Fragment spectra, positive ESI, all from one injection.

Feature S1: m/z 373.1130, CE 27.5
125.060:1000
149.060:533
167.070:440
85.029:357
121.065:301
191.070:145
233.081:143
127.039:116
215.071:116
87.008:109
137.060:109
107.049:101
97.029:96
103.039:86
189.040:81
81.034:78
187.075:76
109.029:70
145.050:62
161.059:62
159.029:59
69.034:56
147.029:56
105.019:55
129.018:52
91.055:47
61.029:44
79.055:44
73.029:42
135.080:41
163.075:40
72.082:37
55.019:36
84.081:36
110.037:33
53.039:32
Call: Ion C16H21O10+, likely [M+H]+ of C16H20O10; structure open. Class: Organooxygen compounds.
Chance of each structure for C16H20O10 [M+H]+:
  15% Cc1cc(O)cc(OC2OC(COC(=O)CC(=O)O)C(O)C(O)C2O)c1 (in silico)
  85% something else
Peaks:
  m/z 61.029 C2H5O2+
  m/z 69.034 C4H5O+
  m/z 73.029 C3H5O2+
  m/z 79.055 C6H7+
  m/z 81.034 C5H5O+
  m/z 85.029 C4H5O2+
  m/z 87.008 C3H3O3+
  m/z 91.055 C7H7+
  m/z 97.029 C5H5O2+
  m/z 103.039 C4H7O3+
  m/z 105.019 C3H5O4+
  m/z 107.049 C7H7O+
  m/z 109.029 C6H5O2+
  m/z 121.065 C8H9O+
  m/z 125.060 C7H9O2+
  m/z 127.039 C6H7O3+
  m/z 129.018 C5H5O4+
  m/z 135.080 C9H11O+
  m/z 137.060 C8H9O2+
  m/z 145.050 C6H9O4+
  m/z 147.029 C5H7O5+
  m/z 149.060 C9H9O2+
  m/z 159.029 C6H7O5+
  m/z 161.059 C10H9O2+
  m/z 163.075 C10H11O2+
  m/z 167.070 C9H11O3+
  m/z 187.075 C12H11O2+
  m/z 189.040 C7H9O6+
  m/z 191.070 C11H11O3+
  m/z 215.071 C13H11O3+
  m/z 233.081 C13H13O4+

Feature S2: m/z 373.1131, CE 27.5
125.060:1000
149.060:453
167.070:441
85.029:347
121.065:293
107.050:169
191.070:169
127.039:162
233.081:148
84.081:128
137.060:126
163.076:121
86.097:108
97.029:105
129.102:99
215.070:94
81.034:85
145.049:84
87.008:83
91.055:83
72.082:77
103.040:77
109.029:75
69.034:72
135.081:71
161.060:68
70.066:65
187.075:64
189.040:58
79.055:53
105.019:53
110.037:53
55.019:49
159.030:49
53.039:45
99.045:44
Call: C16H21O10+ fits the precursor and fragments; [M+H]+ of C16H20O10. Structure not assigned.
Peaks:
  m/z 53.039 C4H5+
  m/z 55.019 C3H3O+
  m/z 69.034 C4H5O+
  m/z 79.055 C6H7+
  m/z 81.034 C5H5O+
  m/z 85.029 C4H5O2+
  m/z 87.008 C3H3O3+
  m/z 91.055 C7H7+
  m/z 97.029 C5H5O2+
  m/z 99.045 C5H7O2+
  m/z 103.040 C4H7O3+
  m/z 105.019 C3H5O4+
  m/z 107.050 C7H7O+
  m/z 109.029 C6H5O2+
  m/z 121.065 C8H9O+
  m/z 125.060 C7H9O2+
  m/z 127.039 C6H7O3+
  m/z 135.081 C9H11O+
  m/z 137.060 C8H9O2+
  m/z 145.049 C6H9O4+
  m/z 149.060 C9H9O2+
  m/z 159.030 C6H7O5+
  m/z 161.060 C10H9O2+
  m/z 163.076 C10H11O2+
  m/z 167.070 C9H11O3+
  m/z 187.075 C12H11O2+
  m/z 189.040 C7H9O6+
  m/z 191.070 C11H11O3+
  m/z 215.070 C13H11O3+
  m/z 233.081 C13H13O4+

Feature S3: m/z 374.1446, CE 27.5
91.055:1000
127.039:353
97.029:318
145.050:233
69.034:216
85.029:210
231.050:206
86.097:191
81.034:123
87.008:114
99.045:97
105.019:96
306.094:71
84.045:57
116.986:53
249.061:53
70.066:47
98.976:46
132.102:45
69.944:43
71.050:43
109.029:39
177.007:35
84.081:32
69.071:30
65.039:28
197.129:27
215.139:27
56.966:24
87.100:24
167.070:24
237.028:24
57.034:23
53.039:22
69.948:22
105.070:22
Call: Composition C16H24NO9+; not identified further. Class: Organooxygen compounds.
Peaks:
  m/z 69.034 C4H5O+
  m/z 71.050 C4H7O+
  m/z 81.034 C5H5O+
  m/z 85.029 C4H5O2+
  m/z 87.008 C3H3O3+
  m/z 91.055 C7H7+
  m/z 97.029 C5H5O2+
  m/z 99.045 C5H7O2+
  m/z 105.019 C3H5O4+
  m/z 127.039 C6H7O3+
  m/z 145.050 C6H9O4+
  m/z 231.050 C9H11O7+
  m/z 249.061 C9H13O8+

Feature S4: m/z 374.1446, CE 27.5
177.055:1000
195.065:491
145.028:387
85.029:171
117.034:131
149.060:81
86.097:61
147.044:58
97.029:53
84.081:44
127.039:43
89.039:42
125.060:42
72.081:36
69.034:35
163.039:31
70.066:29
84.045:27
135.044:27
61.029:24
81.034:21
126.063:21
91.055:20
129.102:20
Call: Composition C16H24NO9+; not identified further.
Peaks:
  m/z 85.029 C4H5O2+
  m/z 89.039 C7H5+
  m/z 97.029 C5H5O2+
  m/z 117.034 C8H5O+
  m/z 125.060 C7H9O2+
  m/z 127.039 C6H7O3+
  m/z 145.028 C9H5O2+
  m/z 147.044 C9H7O2+
  m/z 149.060 C9H9O2+
  m/z 177.055 C10H9O3+
  m/z 195.065 C10H11O4+

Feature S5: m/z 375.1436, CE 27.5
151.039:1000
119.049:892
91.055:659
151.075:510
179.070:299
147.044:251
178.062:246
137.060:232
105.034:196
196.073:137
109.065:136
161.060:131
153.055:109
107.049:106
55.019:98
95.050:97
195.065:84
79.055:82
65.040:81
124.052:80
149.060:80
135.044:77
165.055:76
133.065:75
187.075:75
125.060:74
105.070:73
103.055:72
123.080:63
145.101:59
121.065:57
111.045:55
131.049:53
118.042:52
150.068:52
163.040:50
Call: Ion C20H23O7+, likely [M+H]+ of C20H22O7; structure open.
Peaks:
  m/z 55.019 C3H3O+
  m/z 65.040 C5H5+
  m/z 79.055 C6H7+
  m/z 91.055 C7H7+
  m/z 95.050 C6H7O+
  m/z 103.055 C8H7+
  m/z 105.034 C7H5O+
  m/z 105.070 C8H9+
  m/z 107.049 C7H7O+
  m/z 109.065 C7H9O+
  m/z 111.045 C6H7O2+
  m/z 119.049 C8H7O+
  m/z 121.065 C8H9O+
  m/z 123.080 C8H11O+
  m/z 125.060 C7H9O2+
  m/z 131.049 C9H7O+
  m/z 133.065 C9H9O+
  m/z 135.044 C8H7O2+
  m/z 137.060 C8H9O2+
  m/z 145.101 C11H13+
  m/z 147.044 C9H7O2+
  m/z 149.060 C9H9O2+
  m/z 151.039 C8H7O3+
  m/z 151.075 C9H11O2+
  m/z 153.055 C8H9O3+
  m/z 161.060 C10H9O2+
  m/z 163.040 C9H7O3+
  m/z 165.055 C9H9O3+
  m/z 178.062 C10H10O3+•
  m/z 179.070 C10H11O3+
  m/z 187.075 C12H11O2+
  m/z 195.065 C10H11O4+
  m/z 196.073 C10H12O4+•

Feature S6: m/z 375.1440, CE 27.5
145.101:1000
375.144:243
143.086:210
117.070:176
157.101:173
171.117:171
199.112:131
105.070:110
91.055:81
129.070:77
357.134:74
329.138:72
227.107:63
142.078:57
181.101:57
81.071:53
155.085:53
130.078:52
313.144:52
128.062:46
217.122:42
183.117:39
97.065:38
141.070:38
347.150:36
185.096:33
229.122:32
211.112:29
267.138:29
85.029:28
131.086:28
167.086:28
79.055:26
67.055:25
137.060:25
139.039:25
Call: Composition C20H23O7+; not identified further.
Peaks:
  m/z 81.071 C6H9+
  m/z 91.055 C7H7+
  m/z 105.070 C8H9+
  m/z 117.070 C9H9+
  m/z 129.070 C10H9+
  m/z 143.086 C11H11+
  m/z 145.101 C11H13+
  m/z 155.085 C12H11+
  m/z 157.101 C12H13+
  m/z 171.117 C13H15+
  m/z 181.101 C14H13+
  m/z 199.112 C14H15O+
  m/z 217.122 C14H17O2+
  m/z 227.107 C15H15O2+
  m/z 313.144 C19H21O4+
  m/z 357.134 C20H21O6+
  m/z 375.144 precursor

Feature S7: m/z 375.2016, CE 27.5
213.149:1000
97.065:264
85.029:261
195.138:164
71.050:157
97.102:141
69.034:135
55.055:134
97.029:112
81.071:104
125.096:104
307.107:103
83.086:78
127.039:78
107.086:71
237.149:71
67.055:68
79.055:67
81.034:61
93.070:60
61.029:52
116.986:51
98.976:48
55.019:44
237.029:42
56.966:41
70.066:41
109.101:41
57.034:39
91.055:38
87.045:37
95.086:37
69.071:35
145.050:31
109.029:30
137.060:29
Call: Ion C18H31O8+, likely [M+H]+ of C18H30O8; structure open.
Peaks:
  m/z 55.019 C3H3O+
  m/z 55.055 C4H7+
  m/z 61.029 C2H5O2+
  m/z 67.055 C5H7+
  m/z 69.034 C4H5O+
  m/z 71.050 C4H7O+
  m/z 79.055 C6H7+
  m/z 81.034 C5H5O+
  m/z 81.071 C6H9+
  m/z 83.086 C6H11+
  m/z 85.029 C4H5O2+
  m/z 93.070 C7H9+
  m/z 97.029 C5H5O2+
  m/z 97.065 C6H9O+
  m/z 97.102 C7H13+
  m/z 107.086 C8H11+
  m/z 109.101 C8H13+
  m/z 125.096 C8H13O+
  m/z 127.039 C6H7O3+
  m/z 195.138 C12H19O2+
  m/z 213.149 C12H21O3+
  m/z 237.149 C14H21O3+

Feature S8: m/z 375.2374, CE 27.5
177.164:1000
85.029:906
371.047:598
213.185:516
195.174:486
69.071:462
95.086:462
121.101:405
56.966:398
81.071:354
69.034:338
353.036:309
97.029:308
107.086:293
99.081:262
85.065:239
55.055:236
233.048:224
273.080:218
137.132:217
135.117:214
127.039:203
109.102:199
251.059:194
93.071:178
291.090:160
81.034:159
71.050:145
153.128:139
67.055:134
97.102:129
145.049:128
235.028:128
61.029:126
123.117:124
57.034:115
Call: Composition C19H35O7+; not identified further.
Peaks:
  m/z 55.055 C4H7+
  m/z 57.034 C3H5O+
  m/z 61.029 C2H5O2+
  m/z 67.055 C5H7+
  m/z 69.034 C4H5O+
  m/z 69.071 C5H9+
  m/z 71.050 C4H7O+
  m/z 81.034 C5H5O+
  m/z 81.071 C6H9+
  m/z 85.029 C4H5O2+
  m/z 85.065 C5H9O+
  m/z 93.071 C7H9+
  m/z 95.086 C7H11+
  m/z 97.029 C5H5O2+
  m/z 97.102 C7H13+
  m/z 99.081 C6H11O+
  m/z 107.086 C8H11+
  m/z 109.102 C8H13+
  m/z 121.101 C9H13+
  m/z 123.117 C9H15+
  m/z 127.039 C6H7O3+
  m/z 135.117 C10H15+
  m/z 137.132 C10H17+
  m/z 145.049 C6H9O4+
  m/z 153.128 C10H17O+
  m/z 177.164 C13H21+
  m/z 195.174 C13H23O+
  m/z 213.185 C13H25O2+

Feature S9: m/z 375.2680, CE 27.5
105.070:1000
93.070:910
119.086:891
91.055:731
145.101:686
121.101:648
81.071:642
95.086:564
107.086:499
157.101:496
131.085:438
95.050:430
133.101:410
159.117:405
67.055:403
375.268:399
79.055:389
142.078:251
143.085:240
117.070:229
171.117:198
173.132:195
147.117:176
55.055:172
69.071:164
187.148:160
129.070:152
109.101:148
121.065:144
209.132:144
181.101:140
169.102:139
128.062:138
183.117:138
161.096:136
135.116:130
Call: Ion formula probably C27H35O+.
Peaks:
  m/z 55.055 C4H7+
  m/z 67.055 C5H7+
  m/z 69.071 C5H9+
  m/z 79.055 C6H7+
  m/z 81.071 C6H9+
  m/z 91.055 C7H7+
  m/z 93.070 C7H9+
  m/z 95.050 C6H7O+
  m/z 95.086 C7H11+
  m/z 105.070 C8H9+
  m/z 107.086 C8H11+
  m/z 109.101 C8H13+
  m/z 117.070 C9H9+
  m/z 119.086 C9H11+
  m/z 121.065 C8H9O+
  m/z 121.101 C9H13+
  m/z 128.062 C10H8+•
  m/z 129.070 C10H9+
  m/z 131.085 C10H11+
  m/z 133.101 C10H13+
  m/z 135.116 C10H15+
  m/z 142.078 C11H10+•
  m/z 143.085 C11H11+
  m/z 145.101 C11H13+
  m/z 147.117 C11H15+
  m/z 157.101 C12H13+
  m/z 159.117 C12H15+
  m/z 161.096 C11H13O+
  m/z 169.102 C13H13+
  m/z 171.117 C13H15+
  m/z 173.132 C13H17+
  m/z 181.101 C14H13+
  m/z 183.117 C14H15+
  m/z 187.148 C14H19+
  m/z 209.132 C16H17+
  m/z 375.268 precursor

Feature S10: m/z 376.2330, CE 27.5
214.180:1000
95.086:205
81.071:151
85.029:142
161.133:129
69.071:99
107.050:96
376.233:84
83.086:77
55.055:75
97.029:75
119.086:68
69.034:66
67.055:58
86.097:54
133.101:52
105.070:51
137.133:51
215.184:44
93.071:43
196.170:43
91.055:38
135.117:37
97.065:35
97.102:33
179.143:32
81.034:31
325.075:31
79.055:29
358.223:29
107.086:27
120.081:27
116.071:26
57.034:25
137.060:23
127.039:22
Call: Ion C18H34NO7+, likely [M+H]+ of C18H33NO7; structure open.
Peaks:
  m/z 55.055 C4H7+
  m/z 67.055 C5H7+
  m/z 69.034 C4H5O+
  m/z 69.071 C5H9+
  m/z 81.071 C6H9+
  m/z 83.086 C6H11+
  m/z 85.029 C4H5O2+
  m/z 86.097 C5H12N+
  m/z 93.071 C7H9+
  m/z 95.086 C7H11+
  m/z 97.029 C5H5O2+
  m/z 105.070 C8H9+
  m/z 107.050 C7H7O+
  m/z 119.086 C9H11+
  m/z 133.101 C10H13+
  m/z 137.133 C10H17+
  m/z 161.133 C12H17+
  m/z 196.170 C12H22NO+
  m/z 214.180 C12H24NO2+
  m/z 376.233 precursor

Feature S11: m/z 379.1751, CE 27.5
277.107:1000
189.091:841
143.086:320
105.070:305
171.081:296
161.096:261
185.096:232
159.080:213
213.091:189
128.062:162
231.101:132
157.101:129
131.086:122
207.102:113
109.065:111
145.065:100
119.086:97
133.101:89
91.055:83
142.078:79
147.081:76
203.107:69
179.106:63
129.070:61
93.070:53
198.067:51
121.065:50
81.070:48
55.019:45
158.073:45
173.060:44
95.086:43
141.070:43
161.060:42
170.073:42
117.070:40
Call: Ion C20H27O7+, likely [M+H]+ of C20H26O7; structure open.
Peaks:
  m/z 55.019 C3H3O+
  m/z 81.070 C6H9+
  m/z 91.055 C7H7+
  m/z 93.070 C7H9+
  m/z 95.086 C7H11+
  m/z 105.070 C8H9+
  m/z 109.065 C7H9O+
  m/z 117.070 C9H9+
  m/z 119.086 C9H11+
  m/z 121.065 C8H9O+
  m/z 128.062 C10H8+•
  m/z 129.070 C10H9+
  m/z 131.086 C10H11+
  m/z 133.101 C10H13+
  m/z 141.070 C11H9+
  m/z 143.086 C11H11+
  m/z 145.065 C10H9O+
  m/z 147.081 C10H11O+
  m/z 157.101 C12H13+
  m/z 159.080 C11H11O+
  m/z 161.060 C10H9O2+
  m/z 161.096 C11H13O+
  m/z 171.081 C12H11O+
  m/z 173.060 C11H9O2+
  m/z 179.106 C11H15O2+
  m/z 185.096 C13H13O+
  m/z 189.091 C12H13O2+
  m/z 203.107 C13H15O2+
  m/z 207.102 C12H15O3+
  m/z 213.091 C14H13O2+
  m/z 231.101 C14H15O3+
  m/z 277.107 C15H17O5+

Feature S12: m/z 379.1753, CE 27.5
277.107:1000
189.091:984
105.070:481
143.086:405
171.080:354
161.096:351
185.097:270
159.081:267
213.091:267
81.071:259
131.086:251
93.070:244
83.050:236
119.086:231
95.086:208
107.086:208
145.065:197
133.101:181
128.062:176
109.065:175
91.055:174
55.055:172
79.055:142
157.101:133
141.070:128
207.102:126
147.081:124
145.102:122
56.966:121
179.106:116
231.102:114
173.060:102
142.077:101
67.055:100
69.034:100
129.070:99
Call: Ion C20H27O7+, likely [M+H]+ of C20H26O7; structure open.
Peaks:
  m/z 55.055 C4H7+
  m/z 67.055 C5H7+
  m/z 69.034 C4H5O+
  m/z 79.055 C6H7+
  m/z 81.071 C6H9+
  m/z 83.050 C5H7O+
  m/z 91.055 C7H7+
  m/z 93.070 C7H9+
  m/z 95.086 C7H11+
  m/z 105.070 C8H9+
  m/z 107.086 C8H11+
  m/z 109.065 C7H9O+
  m/z 119.086 C9H11+
  m/z 128.062 C10H8+•
  m/z 129.070 C10H9+
  m/z 131.086 C10H11+
  m/z 133.101 C10H13+
  m/z 141.070 C11H9+
  m/z 142.077 C11H10+•
  m/z 143.086 C11H11+
  m/z 145.065 C10H9O+
  m/z 145.102 C11H13+
  m/z 147.081 C10H11O+
  m/z 157.101 C12H13+
  m/z 159.081 C11H11O+
  m/z 161.096 C11H13O+
  m/z 171.080 C12H11O+
  m/z 173.060 C11H9O2+
  m/z 179.106 C11H15O2+
  m/z 185.097 C13H13O+
  m/z 189.091 C12H13O2+
  m/z 207.102 C12H15O3+
  m/z 213.091 C14H13O2+
  m/z 231.102 C14H15O3+
  m/z 277.107 C15H17O5+

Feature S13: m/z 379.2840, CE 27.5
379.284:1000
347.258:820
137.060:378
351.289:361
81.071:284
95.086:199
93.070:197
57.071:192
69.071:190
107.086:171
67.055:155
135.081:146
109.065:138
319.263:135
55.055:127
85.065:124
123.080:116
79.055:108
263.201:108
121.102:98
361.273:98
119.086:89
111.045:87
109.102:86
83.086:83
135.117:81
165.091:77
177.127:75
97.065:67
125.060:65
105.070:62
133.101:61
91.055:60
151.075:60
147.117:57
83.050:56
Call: Composition C23H39O4+; not identified further.
Peaks:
  m/z 55.055 C4H7+
  m/z 57.071 C4H9+
  m/z 67.055 C5H7+
  m/z 69.071 C5H9+
  m/z 79.055 C6H7+
  m/z 81.071 C6H9+
  m/z 83.050 C5H7O+
  m/z 83.086 C6H11+
  m/z 85.065 C5H9O+
  m/z 91.055 C7H7+
  m/z 93.070 C7H9+
  m/z 95.086 C7H11+
  m/z 97.065 C6H9O+
  m/z 105.070 C8H9+
  m/z 107.086 C8H11+
  m/z 109.065 C7H9O+
  m/z 109.102 C8H13+
  m/z 111.045 C6H7O2+
  m/z 119.086 C9H11+
  m/z 121.102 C9H13+
  m/z 123.080 C8H11O+
  m/z 125.060 C7H9O2+
  m/z 133.101 C10H13+
  m/z 135.081 C9H11O+
  m/z 135.117 C10H15+
  m/z 137.060 C8H9O2+
  m/z 147.117 C11H15+
  m/z 151.075 C9H11O2+
  m/z 165.091 C10H13O2+
  m/z 177.127 C12H17O+
  m/z 263.201 C17H27O2+
  m/z 319.263 C21H35O2+
  m/z 347.258 C22H35O3+
  m/z 351.289 C22H39O3+
  m/z 379.284 precursor

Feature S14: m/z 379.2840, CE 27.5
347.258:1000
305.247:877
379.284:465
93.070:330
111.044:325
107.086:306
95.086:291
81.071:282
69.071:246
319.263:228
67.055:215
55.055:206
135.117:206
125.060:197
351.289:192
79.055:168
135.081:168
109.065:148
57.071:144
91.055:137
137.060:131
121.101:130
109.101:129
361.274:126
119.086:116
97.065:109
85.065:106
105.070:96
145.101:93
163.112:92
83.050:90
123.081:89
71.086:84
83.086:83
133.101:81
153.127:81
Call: Composition C23H39O4+; not identified further.
Peaks:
  m/z 55.055 C4H7+
  m/z 57.071 C4H9+
  m/z 67.055 C5H7+
  m/z 69.071 C5H9+
  m/z 71.086 C5H11+
  m/z 79.055 C6H7+
  m/z 81.071 C6H9+
  m/z 83.050 C5H7O+
  m/z 83.086 C6H11+
  m/z 85.065 C5H9O+
  m/z 91.055 C7H7+
  m/z 93.070 C7H9+
  m/z 95.086 C7H11+
  m/z 97.065 C6H9O+
  m/z 105.070 C8H9+
  m/z 107.086 C8H11+
  m/z 109.065 C7H9O+
  m/z 109.101 C8H13+
  m/z 111.044 C6H7O2+
  m/z 119.086 C9H11+
  m/z 121.101 C9H13+
  m/z 123.081 C8H11O+
  m/z 125.060 C7H9O2+
  m/z 133.101 C10H13+
  m/z 135.081 C9H11O+
  m/z 135.117 C10H15+
  m/z 137.060 C8H9O2+
  m/z 145.101 C11H13+
  m/z 153.127 C10H17O+
  m/z 163.112 C11H15O+
  m/z 305.247 C20H33O2+
  m/z 319.263 C21H35O2+
  m/z 347.258 C22H35O3+
  m/z 361.274 C23H37O3+
  m/z 379.284 precursor

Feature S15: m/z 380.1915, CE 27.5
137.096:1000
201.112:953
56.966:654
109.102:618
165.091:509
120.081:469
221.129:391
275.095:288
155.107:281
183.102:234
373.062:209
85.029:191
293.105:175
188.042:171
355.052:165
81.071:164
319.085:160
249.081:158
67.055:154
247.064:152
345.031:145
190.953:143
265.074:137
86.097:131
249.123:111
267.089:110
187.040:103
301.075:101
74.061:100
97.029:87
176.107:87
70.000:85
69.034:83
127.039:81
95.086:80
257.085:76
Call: Composition C16H30NO9+; not identified further.
Peaks:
  m/z 67.055 C5H7+
  m/z 69.034 C4H5O+
  m/z 81.071 C6H9+
  m/z 85.029 C4H5O2+
  m/z 95.086 C7H11+
  m/z 97.029 C5H5O2+
  m/z 109.102 C8H13+
  m/z 127.039 C6H7O3+
  m/z 137.096 C9H13O+
  m/z 155.107 C9H15O2+
  m/z 165.091 C10H13O2+
  m/z 176.107 C11H14NO+
  m/z 183.102 C10H15O3+
  m/z 187.040 C11H7O3+
  m/z 201.112 C10H17O4+

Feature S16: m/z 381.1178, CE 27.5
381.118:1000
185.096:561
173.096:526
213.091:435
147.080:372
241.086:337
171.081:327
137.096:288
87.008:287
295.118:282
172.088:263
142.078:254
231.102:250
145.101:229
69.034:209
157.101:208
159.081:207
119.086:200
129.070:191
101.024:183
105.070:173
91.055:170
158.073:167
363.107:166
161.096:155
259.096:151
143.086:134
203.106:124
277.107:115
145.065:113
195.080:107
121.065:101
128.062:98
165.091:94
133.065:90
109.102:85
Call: Composition C18H21O9+; not identified further.
Peaks:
  m/z 69.034 C4H5O+
  m/z 87.008 C3H3O3+
  m/z 91.055 C7H7+
  m/z 101.024 C4H5O3+
  m/z 105.070 C8H9+
  m/z 109.102 C8H13+
  m/z 119.086 C9H11+
  m/z 121.065 C8H9O+
  m/z 128.062 C10H8+•
  m/z 129.070 C10H9+
  m/z 133.065 C9H9O+
  m/z 137.096 C9H13O+
  m/z 142.078 C11H10+•
  m/z 143.086 C11H11+
  m/z 145.065 C10H9O+
  m/z 145.101 C11H13+
  m/z 147.080 C10H11O+
  m/z 157.101 C12H13+
  m/z 158.073 C11H10O+•
  m/z 159.081 C11H11O+
  m/z 161.096 C11H13O+
  m/z 165.091 C10H13O2+
  m/z 171.081 C12H11O+
  m/z 172.088 C12H12O+•
  m/z 173.096 C12H13O+
  m/z 185.096 C13H13O+
  m/z 195.080 C14H11O+
  m/z 203.106 C13H15O2+
  m/z 213.091 C14H13O2+
  m/z 231.102 C14H15O3+
  m/z 241.086 C15H13O3+
  m/z 259.096 C15H15O4+
  m/z 295.118 C15H19O6+
  m/z 381.118 precursor

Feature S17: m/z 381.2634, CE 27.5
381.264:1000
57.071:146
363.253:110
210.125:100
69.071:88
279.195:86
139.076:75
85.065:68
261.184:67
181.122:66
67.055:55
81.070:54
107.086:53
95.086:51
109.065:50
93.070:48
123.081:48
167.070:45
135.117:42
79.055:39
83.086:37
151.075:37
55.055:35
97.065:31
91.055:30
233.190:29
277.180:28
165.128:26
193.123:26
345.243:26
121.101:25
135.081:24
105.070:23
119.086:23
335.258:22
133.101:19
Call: Ion C22H37O5+, likely [M+H]+ of C22H36O5; structure open.
Peaks:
  m/z 55.055 C4H7+
  m/z 57.071 C4H9+
  m/z 67.055 C5H7+
  m/z 69.071 C5H9+
  m/z 79.055 C6H7+
  m/z 81.070 C6H9+
  m/z 83.086 C6H11+
  m/z 85.065 C5H9O+
  m/z 91.055 C7H7+
  m/z 93.070 C7H9+
  m/z 95.086 C7H11+
  m/z 97.065 C6H9O+
  m/z 105.070 C8H9+
  m/z 107.086 C8H11+
  m/z 109.065 C7H9O+
  m/z 119.086 C9H11+
  m/z 121.101 C9H13+
  m/z 123.081 C8H11O+
  m/z 133.101 C10H13+
  m/z 135.081 C9H11O+
  m/z 135.117 C10H15+
  m/z 139.076 C8H11O2+
  m/z 151.075 C9H11O2+
  m/z 165.128 C11H17O+
  m/z 167.070 C9H11O3+
  m/z 181.122 C11H17O2+
  m/z 193.123 C12H17O2+
  m/z 210.125 C12H18O3+•
  m/z 233.190 C16H25O+
  m/z 277.180 C17H25O3+
  m/z 279.195 C17H27O3+
  m/z 335.258 C21H35O3+
  m/z 345.243 C22H33O3+
  m/z 363.253 C22H35O4+
  m/z 381.264 precursor

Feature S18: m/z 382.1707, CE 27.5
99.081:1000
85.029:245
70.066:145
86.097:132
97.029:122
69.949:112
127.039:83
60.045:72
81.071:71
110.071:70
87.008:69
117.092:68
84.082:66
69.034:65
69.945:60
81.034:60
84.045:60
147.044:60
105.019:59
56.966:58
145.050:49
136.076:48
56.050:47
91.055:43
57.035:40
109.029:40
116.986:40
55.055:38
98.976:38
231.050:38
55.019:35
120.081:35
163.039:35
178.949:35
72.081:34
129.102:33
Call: Ion C15H28NO10+, likely [M+NH4]+ of C15H24O10; structure open.
Peaks:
  m/z 57.035 C3H5O+
  m/z 69.034 C4H5O+
  m/z 81.034 C5H5O+
  m/z 81.071 C6H9+
  m/z 85.029 C4H5O2+
  m/z 87.008 C3H3O3+
  m/z 91.055 C7H7+
  m/z 97.029 C5H5O2+
  m/z 99.081 C6H11O+
  m/z 105.019 C3H5O4+
  m/z 109.029 C6H5O2+
  m/z 117.092 C6H13O2+
  m/z 127.039 C6H7O3+
  m/z 145.050 C6H9O4+
  m/z 147.044 C9H7O2+

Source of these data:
Organism listed for the study: Taraxacum mongolicum
Acquired on: Q Exactive
Data set: Reference metabolome of Taraxacum mongolicum, several tissues, redundant spectra removed
